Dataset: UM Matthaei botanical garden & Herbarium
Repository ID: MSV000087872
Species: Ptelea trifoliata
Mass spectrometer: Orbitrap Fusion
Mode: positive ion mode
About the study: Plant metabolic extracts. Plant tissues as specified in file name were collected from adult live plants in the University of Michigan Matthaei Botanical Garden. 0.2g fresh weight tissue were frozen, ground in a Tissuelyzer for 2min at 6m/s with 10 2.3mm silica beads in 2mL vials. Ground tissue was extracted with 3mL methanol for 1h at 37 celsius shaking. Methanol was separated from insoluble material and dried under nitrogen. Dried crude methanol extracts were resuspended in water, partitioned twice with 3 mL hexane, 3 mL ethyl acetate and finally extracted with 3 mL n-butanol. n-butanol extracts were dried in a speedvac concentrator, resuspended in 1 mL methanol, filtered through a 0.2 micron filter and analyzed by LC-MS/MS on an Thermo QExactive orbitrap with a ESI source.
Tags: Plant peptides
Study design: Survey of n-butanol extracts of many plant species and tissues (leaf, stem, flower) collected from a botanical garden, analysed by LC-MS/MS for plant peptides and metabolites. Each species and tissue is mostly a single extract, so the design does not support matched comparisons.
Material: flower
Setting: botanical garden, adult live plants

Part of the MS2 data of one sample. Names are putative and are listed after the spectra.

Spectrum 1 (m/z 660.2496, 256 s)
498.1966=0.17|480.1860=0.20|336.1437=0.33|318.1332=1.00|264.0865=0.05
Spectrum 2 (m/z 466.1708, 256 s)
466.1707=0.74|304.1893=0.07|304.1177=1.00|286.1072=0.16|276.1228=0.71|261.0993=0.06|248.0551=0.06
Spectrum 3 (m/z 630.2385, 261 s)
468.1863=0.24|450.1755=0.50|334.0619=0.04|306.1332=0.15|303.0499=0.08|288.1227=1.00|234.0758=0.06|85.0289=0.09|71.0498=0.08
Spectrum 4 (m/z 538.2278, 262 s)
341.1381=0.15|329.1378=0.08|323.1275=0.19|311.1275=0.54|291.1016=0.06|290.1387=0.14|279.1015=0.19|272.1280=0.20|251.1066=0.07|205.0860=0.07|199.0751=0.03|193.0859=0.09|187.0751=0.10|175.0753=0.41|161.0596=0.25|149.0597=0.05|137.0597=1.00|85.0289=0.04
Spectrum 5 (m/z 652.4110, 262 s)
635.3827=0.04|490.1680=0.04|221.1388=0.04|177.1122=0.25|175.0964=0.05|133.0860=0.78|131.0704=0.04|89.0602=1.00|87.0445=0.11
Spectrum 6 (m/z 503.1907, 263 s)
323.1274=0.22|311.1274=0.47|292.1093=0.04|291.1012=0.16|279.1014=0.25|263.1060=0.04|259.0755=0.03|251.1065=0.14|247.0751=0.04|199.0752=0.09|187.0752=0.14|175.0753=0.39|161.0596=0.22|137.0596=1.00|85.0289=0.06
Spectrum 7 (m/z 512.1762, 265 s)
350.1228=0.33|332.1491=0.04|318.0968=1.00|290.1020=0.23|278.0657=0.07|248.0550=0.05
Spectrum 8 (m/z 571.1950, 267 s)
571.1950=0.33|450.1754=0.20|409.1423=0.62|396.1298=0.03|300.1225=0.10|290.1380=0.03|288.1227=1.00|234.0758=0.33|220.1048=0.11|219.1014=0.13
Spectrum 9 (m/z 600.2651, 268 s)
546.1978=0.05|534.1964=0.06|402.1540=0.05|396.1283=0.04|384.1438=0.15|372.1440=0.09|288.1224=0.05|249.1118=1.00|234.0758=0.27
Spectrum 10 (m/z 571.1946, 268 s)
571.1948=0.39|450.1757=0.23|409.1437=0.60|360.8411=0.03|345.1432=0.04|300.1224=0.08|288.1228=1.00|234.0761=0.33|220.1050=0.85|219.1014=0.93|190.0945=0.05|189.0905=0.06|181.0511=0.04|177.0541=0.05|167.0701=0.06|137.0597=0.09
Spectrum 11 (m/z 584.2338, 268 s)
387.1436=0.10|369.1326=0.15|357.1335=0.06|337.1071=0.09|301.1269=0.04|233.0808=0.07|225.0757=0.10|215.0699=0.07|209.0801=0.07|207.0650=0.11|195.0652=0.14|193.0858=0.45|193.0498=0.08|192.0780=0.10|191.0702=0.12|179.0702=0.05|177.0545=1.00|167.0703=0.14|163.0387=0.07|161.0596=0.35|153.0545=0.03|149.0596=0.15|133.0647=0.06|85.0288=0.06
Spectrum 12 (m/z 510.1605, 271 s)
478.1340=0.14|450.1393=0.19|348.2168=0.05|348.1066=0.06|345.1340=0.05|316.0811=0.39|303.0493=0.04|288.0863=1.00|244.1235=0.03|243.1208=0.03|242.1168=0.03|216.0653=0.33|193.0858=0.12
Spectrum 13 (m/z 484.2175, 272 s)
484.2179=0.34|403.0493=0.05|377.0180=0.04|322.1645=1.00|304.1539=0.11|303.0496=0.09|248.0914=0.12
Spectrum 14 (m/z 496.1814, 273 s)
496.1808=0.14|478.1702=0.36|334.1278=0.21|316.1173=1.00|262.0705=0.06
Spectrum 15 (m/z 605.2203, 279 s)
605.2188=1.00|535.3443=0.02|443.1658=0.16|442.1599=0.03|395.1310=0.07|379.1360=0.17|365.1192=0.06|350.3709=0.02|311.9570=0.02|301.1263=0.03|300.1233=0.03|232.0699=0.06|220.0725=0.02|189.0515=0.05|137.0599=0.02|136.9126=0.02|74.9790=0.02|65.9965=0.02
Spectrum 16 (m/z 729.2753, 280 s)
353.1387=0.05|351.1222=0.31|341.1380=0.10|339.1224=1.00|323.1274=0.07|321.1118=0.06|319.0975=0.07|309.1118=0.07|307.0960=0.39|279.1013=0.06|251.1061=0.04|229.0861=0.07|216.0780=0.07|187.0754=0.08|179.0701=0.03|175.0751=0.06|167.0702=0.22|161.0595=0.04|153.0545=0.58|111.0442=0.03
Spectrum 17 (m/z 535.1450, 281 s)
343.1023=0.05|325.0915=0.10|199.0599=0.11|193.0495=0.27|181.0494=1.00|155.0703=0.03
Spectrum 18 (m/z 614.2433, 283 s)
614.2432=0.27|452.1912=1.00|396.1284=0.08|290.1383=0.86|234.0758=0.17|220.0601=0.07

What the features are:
1 (660.2496): Tentative composition C29H42NO16+.
Assigned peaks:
- 498.1966 = C23H32NO11+ (loss of C6H10O5)
- 480.1860 = C23H30NO10+ (loss of C6H12O6)
- 336.1437 = C17H22NO6+
- 318.1332 = C17H20NO5+
- 264.0865 = C13H14NO5+
2 (466.1708): The ion is C22H28NO10+. Possibly formed in the source.
Assigned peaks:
- 466.1707 = C22H28NO10+ precursor
- 304.1893 = C18H26NO3+ (loss of C4H2O7)
- 304.1177 = C16H18NO5+ (loss of C6H10O5)
- 286.1072 = C16H16NO4+ (loss of C6H12O6)
- 276.1228 = C15H18NO4+ (loss of C7H10O6)
- 248.0551 = C12H10NO5+
3 (630.2385): Ion C28H40NO15+, likely [M+H]+ of C28H39NO15; structure open. Likely class: Quinolines and derivatives.
Assigned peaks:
- 468.1863 = C22H30NO10+ (loss of C6H10O5)
- 450.1755 = C22H28NO9+ (loss of C6H12O6)
- 334.0619 = C8H16NO13+
- 306.1332 = C16H20NO5+
- 303.0499 = C15H11O7+
- 288.1227 = C16H18NO4+
- 234.0758 = C12H12NO4+
- 85.0289 = C4H5O2+
- 71.0498 = C4H7O+
4 (538.2278): The ion is C26H36NO11+. Likely class: 2-arylbenzofuran flavonoids.
Assigned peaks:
- 341.1381 = C20H21O5+ (loss of C6H15NO6)
- 329.1378 = C19H21O5+
- 311.1275 = C19H19O4+
- 291.1016 = C19H15O3+
- 290.1387 = C16H20NO4+
- 279.1015 = C18H15O3+
- 272.1280 = C16H18NO3+
- 251.1066 = C17H15O2+
- 205.0860 = C12H13O3+
- 193.0859 = C11H13O3+
- 187.0751 = C12H11O2+
- 175.0753 = C11H11O2+
- 161.0596 = C10H9O2+
- 149.0597 = C9H9O2+
- 137.0597 = C8H9O2+
5 (652.4110): Formula C28H58O15, ion [M+NH4]+. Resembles HO-PEG14-OH (OCCOCCOCCOCCOCCOCCOCCOCCOCCOCCOCCOCCOCCOCCO) but not peak for peak; possibly an isomer.
Assigned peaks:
- 221.1388 = C10H21O5+
- 177.1122 = C8H17O4+
- 175.0964 = C8H15O4+
- 133.0860 = C6H13O3+
- 131.0704 = C6H11O3+
- 89.0602 = C4H9O2+
- 87.0445 = C4H7O2+
6 (503.1907): The ion is C26H31O10+.
Assigned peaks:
- 323.1274 = C20H19O4+ (loss of C6H12O6)
- 311.1274 = C19H19O4+ (loss of C7H12O6)
- 291.1012 = C19H15O3+
- 279.1014 = C18H15O3+
- 251.1065 = C17H15O2+
- 199.0752 = C13H11O2+
- 187.0752 = C12H11O2+
- 175.0753 = C11H11O2+
- 161.0596 = C10H9O2+
- 137.0596 = C8H9O2+
- 85.0289 = C4H5O2+
7 (512.1762): The ion is C23H30NO12+.
Assigned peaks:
- 350.1228 = C17H20NO7+ (loss of C6H10O5)
- 332.1491 = C18H22NO5+ (loss of C5H8O7)
- 318.0968 = C16H16NO6+ (loss of C7H14O6)
- 290.1020 = C15H16NO5+
- 278.0657 = C13H12NO6+
- 248.0550 = C12H10NO5+
8 (571.1950): Unassigned.
9 (600.2651): The ion is C28H42NO13+. Likely class: Lignan glycosides.
Assigned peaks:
- 534.1964 = C26H32NO11+ (loss of C2H10O2)
- 396.1283 = C18H22NO9+
- 288.1224 = C16H18NO4+
- 249.1118 = C14H17O4+
- 234.0758 = C12H12NO4+
10 (571.1946): No confident match or formula.
11 (584.2338): Ion C27H38NO13+, likely [M+NH4]+ of C27H34O13; structure open. Likely class: Benzodioxanes.
Assigned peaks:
- 387.1436 = C21H23O7+ (loss of C6H15NO6)
- 357.1335 = C20H21O6+
- 233.0808 = C13H13O4+
- 225.0757 = C11H13O5+
- 215.0699 = C13H11O3+
- 209.0801 = C11H13O4+
- 207.0650 = C11H11O4+
- 195.0652 = C10H11O4+
- 193.0858 = C11H13O3+
- 193.0498 = C10H9O4+
- 192.0780 = C11H12O3+•
- 191.0702 = C11H11O3+
- 179.0702 = C10H11O3+
- 177.0545 = C10H9O3+
- 167.0703 = C9H11O3+
- 163.0387 = C9H7O3+
- 161.0596 = C10H9O2+
- 149.0596 = C9H9O2+
- 133.0647 = C9H9O+
- 85.0288 = C4H5O2+
Possible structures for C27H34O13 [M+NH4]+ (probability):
- COc1cc(C=CCO)cc2c1OC(CO)C(c1cc(OC)c(OC3OC(CO)C(O)C(O)C3O)c(OC)c1)O2 (in silico) (0.15)
- other (0.85)
12 (510.1605): Tentative composition C23H28NO12+. Another ion of the same compound would help confirm this.
Assigned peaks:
- 478.1340 = C22H24NO11+ (loss of CH4O)
- 450.1393 = C21H24NO10+ (loss of C2H4O2)
- 348.1066 = C17H18NO7+ (loss of C6H10O5)
- 345.1340 = C19H21O6+ (loss of C4H7NO6)
- 316.0811 = C16H14NO6+ (loss of C7H14O6)
- 288.0863 = C15H14NO5+
- 216.0653 = C12H10NO3+
- 193.0858 = C11H13O3+
13 (484.2175): Ion C23H34NO10+, likely [M+H]+ of C23H33NO10; structure open. Likely class: Quinolines and derivatives.
Assigned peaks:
- 484.2179 = C23H34NO10+ precursor
- 322.1645 = C17H24NO5+ (loss of C6H10O5)
- 304.1539 = C17H22NO4+ (loss of C6H12O6)
- 248.0914 = C13H14NO4+
14 (496.1814): Ion C23H30NO11+, likely [M+H]+ of C23H29NO11; structure open. Likely class: Quinolines and derivatives.
Assigned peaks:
- 496.1808 = C23H30NO11+ precursor
- 478.1702 = C23H28NO10+ (loss of H2O)
- 334.1278 = C17H20NO6+ (loss of C6H10O5)
- 316.1173 = C17H18NO5+ (loss of C6H12O6)
- 262.0705 = C13H12NO5+
15 (605.2203): Ion C28H38NaO13+, likely [M+Na]+ of C28H38O13; structure open.
Assigned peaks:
- 605.2188 = C28H38NaO13+ precursor
- 443.1658 = C22H28NaO8+ (loss of C6H10O5)
- 442.1599 = C22H27NaO8+•
- 395.1310 = C17H24NaO9+
- 379.1360 = C17H24NaO8+
- 365.1192 = C16H22NaO8+
- 301.1263 = C12H22NaO7+
- 232.0699 = C11H13NaO4+•
- 189.0515 = C9H10NaO3+
- 137.0599 = C8H9O2+
Possible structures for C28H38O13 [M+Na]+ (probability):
- COc1cc(C=CCO)cc(OC)c1OC(CO)Cc1cc(OC)c(OC2OC(CO)C(O)C(O)C2O)c(OC)c1 (in silico) (0.16)
- COc1cc(C=CCO)cc(OC)c1OC(C)C(O)c1cc(OC)c(OC2OC(CO)C(O)C(O)C2O)c(OC)c1 (0.07)
- other (0.77)
16 (729.2753): The ion is C37H45O15+.
Assigned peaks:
- 353.1387 = C21H21O5+
- 351.1222 = C21H19O5+
- 341.1380 = C20H21O5+
- 339.1224 = C20H19O5+
- 323.1274 = C20H19O4+
- 321.1118 = C20H17O4+
- 319.0975 = C20H15O4+
- 309.1118 = C19H17O4+
- 307.0960 = C19H15O4+
- 279.1013 = C18H15O3+
- 229.0861 = C14H13O3+
- 187.0754 = C12H11O2+
- 175.0751 = C11H11O2+
- 167.0702 = C9H11O3+
- 161.0595 = C10H9O2+
- 153.0545 = C8H9O3+
17 (535.1450): Ion C25H27O13+, likely [M+H]+ of C25H26O13; structure open. Likely class: Tannins.
Assigned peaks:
- 343.1023 = C15H19O9+ (loss of C10H8O4)
- 325.0915 = C15H17O8+
- 199.0599 = C9H11O5+
- 193.0495 = C10H9O4+
- 181.0494 = C9H9O4+
18 (614.2433): Ion C28H40NO14+, likely [M+H]+ of C28H39NO14; structure open. Likely class: Quinolines and derivatives.
Assigned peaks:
- 614.2432 = C28H40NO14+ precursor
- 452.1912 = C22H30NO9+ (loss of C6H10O5)
- 396.1284 = C18H22NO9+
- 290.1383 = C16H20NO4+
- 234.0758 = C12H12NO4+
- 220.0601 = C11H10NO4+
